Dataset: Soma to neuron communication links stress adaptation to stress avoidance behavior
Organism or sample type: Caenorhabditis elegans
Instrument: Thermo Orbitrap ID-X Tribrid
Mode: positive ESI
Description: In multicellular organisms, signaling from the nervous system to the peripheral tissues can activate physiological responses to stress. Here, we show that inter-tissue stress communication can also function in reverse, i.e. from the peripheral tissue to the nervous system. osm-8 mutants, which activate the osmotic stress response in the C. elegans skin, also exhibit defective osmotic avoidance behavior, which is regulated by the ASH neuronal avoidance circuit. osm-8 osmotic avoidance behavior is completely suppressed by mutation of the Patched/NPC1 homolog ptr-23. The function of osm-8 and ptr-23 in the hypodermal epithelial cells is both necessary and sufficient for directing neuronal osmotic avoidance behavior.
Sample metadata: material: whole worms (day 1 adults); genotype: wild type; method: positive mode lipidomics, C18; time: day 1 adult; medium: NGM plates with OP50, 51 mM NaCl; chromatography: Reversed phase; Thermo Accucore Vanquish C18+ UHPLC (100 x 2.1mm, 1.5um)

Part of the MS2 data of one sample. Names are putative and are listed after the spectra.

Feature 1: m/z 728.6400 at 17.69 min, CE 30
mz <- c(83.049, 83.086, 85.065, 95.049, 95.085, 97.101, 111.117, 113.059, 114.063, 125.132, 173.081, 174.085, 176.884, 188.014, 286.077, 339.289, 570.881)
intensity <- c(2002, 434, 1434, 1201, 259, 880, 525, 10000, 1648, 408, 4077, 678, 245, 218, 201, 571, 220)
ann <- c("C5H7O+", "C6H11+", "C5H9O+", "C6H7O+", NA, "C7H13+", "C8H15+", "C6H9O2+", NA, "C9H17+", "C8H13O4+", NA, NA, NA, NA, "C21H39O3+", NA)
Feature 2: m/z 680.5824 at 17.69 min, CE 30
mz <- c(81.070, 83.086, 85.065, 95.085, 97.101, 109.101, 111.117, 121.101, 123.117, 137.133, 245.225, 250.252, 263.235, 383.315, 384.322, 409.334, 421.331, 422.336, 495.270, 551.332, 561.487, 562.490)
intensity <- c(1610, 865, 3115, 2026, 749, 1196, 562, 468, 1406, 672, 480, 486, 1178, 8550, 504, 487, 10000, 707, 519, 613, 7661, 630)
ann <- c("C6H9+", "C6H11+", "C5H9O+", "C7H11+", "C7H13+", "C8H13+", "C8H15+", "C9H13+", "C9H15+", "C10H17+", "C18H29+", "C17H32N+", NA, "C23H43O4+", NA, NA, "C26H45O4+", NA, NA, NA, "C36H65O4+", NA)
Feature 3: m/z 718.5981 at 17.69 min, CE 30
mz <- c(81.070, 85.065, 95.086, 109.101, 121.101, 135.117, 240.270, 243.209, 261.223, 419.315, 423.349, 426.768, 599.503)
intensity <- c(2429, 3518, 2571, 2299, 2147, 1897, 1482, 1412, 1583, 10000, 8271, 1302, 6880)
ann <- c("C6H9+", "C5H9O+", "C7H11+", "C8H13+", "C9H13+", "C10H15+", NA, NA, NA, "C26H43O4+", NA, NA, "C39H67O4+")
Feature 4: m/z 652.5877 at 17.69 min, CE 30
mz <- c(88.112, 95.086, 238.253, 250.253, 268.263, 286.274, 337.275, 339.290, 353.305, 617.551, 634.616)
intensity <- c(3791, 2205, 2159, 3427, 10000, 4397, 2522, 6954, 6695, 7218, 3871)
ann <- c(NA, NA, "C16H32N+", "C17H32N+", "C17H34NO+", "C17H36NO2+", "C24H35N+•", "C21H39O3+", "C22H41O3+", "C40H73O4+ loss of H2O + NH3", NA)
Feature 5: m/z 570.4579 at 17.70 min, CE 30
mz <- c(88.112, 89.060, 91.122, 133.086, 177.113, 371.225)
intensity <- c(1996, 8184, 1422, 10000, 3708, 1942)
ann <- c(NA, "C4H9O2+", NA, "C6H13O3+", NA, NA)
Feature 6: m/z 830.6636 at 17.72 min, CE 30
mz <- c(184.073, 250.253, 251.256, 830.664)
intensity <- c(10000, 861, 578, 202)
ann <- c("C5H15NO4P+", "C17H32N+", NA, "C47H93NO8P+ precursor")
Feature 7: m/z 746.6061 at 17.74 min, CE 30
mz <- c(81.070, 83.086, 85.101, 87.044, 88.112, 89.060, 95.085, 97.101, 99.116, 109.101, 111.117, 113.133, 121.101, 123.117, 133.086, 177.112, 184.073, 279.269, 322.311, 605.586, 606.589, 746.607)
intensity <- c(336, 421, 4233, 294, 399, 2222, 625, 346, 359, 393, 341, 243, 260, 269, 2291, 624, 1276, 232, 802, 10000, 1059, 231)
ann <- c(NA, "C6H11+", "C6H13+", NA, NA, NA, "C7H11+", NA, NA, NA, NA, NA, NA, NA, NA, NA, "C5H15NO4P+", NA, NA, "C40H77O3+", NA, "C42H85NO7P+ precursor")
Feature 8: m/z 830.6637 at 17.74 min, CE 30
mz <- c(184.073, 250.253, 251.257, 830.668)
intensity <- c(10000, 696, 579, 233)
ann <- c("C5H15NO4P+", "C17H32N+", NA, "C47H93NO8P+ precursor")

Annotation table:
1 (728.6400): Tentative composition C43H86NO7+.
2 (680.5824): Likely formula C41H74O6 ([M+NH4]+, ion C41H78NO6+). Likely class: Glycerolipids.
3 (718.5981): Tentative composition C44H80NO6+.
4 (652.5877): Ion formula C40H78NO5+; adduct and structure open. Likely class: Glycerolipids.
5 (570.4579): Likely formula C29H60O9 ([M+NH4]+, ion C29H64NO9+). Likely class: Organooxygen compounds.
Ranked candidates for C29H60O9 [M+NH4]+: CCCCCCCCCCCC(C)OCCOCCOCCOCCOCCOCCOCCOCCO, p=26% | CCCCCCCCCCCCCOCCOCCOCCOCCOCCOCCOCCOCCO, p=14% | CCCCCCCCCCC(CC)OCCOCCOCCOCCOCCOCCOCCOCCO (in silico), p=4% | CCCCCCC(CCCCCC)OCCOCCOCCOCCOCCOCCOCCOCCO (in silico), p=3% | other, p=53%
6 (830.6636): PC 39:1, C47H92NO8P, [M+H]+; phosphatidylcholine by its class-specific fragments.
7 (746.6061): Ion formula C42H85NO7P+; adduct and structure open. Likely class: Glycerophospholipids.
8 (830.6637): Lipid: PC 39:1 (C47H92NO8P, [M+H]+).
